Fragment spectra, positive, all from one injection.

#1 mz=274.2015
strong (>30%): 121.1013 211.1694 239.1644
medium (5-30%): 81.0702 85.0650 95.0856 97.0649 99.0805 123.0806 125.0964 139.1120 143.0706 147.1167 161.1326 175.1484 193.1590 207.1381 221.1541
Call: Ion formula C14H28NO4+; adduct and structure open. (p = 1.00). Retention 7.8 min.

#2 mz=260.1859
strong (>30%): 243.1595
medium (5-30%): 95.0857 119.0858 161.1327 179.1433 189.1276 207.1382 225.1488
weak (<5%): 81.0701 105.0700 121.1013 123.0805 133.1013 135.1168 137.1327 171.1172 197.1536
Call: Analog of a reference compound (NC(CCCCCC(=O)O)CCCCC(=O)O); mass difference +14.0157, +CH2. Ion C13H26NO4+, neutral C13H25NO4. The scaffold is a hypothesis. Retention 7.7 min.

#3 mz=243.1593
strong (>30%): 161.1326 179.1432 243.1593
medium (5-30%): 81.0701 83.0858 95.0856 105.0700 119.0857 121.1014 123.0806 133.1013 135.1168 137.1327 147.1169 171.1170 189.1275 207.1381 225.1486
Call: Ion formula C13H23O4+; adduct and structure open. (p = 1.00). Retention 7.7 min.

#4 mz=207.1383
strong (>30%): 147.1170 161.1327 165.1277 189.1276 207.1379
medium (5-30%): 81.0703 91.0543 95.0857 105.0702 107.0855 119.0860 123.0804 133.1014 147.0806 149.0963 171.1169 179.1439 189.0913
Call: Ion formula C13H19O2+; adduct and structure open. (p = 1.00). Retention 7.8 min.

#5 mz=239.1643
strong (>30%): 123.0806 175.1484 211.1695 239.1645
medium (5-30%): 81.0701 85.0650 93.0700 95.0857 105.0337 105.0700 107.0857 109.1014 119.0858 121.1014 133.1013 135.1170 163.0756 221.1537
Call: Ion formula C14H23O3+; adduct and structure open. (p = 0.99). Retention 7.7 min.

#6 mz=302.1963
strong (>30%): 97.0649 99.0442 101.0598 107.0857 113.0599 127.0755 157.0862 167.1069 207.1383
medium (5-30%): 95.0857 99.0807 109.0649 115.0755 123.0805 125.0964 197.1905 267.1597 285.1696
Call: Ion formula C15H28NO5+; adduct and structure open. (p = 0.98). Retention 7.6 min.

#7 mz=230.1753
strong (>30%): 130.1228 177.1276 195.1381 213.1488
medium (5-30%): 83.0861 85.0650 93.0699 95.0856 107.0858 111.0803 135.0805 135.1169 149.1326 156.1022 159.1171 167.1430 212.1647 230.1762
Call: Ion formula C12H24NO3+; adduct and structure open. (p = 1.00). Retention 7.8 min.

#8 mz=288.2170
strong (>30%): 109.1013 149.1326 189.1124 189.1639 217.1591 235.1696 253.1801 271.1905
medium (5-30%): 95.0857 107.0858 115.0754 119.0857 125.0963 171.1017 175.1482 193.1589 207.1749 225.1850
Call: Ion C15H30NO4+, likely [M+NH4]+ of C15H26O4; structure open. (p = 0.96). Retention 7.6 min.

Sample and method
Source given for the study: environmental samples
Mass spectrometer: Q Exactive
Study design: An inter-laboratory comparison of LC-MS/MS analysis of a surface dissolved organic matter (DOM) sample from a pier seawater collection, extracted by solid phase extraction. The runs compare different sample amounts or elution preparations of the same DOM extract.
Sample metadata: extract: solid phase extraction (PPL); setting: pier surface seawater; material: surface seawater dissolved organic matter
Dataset: DOM Inter-Lab LC-MS/MS study - SIO DOM sample
Keywords: DOM, LC-MS/MS, Inter-Lab comparison
Repository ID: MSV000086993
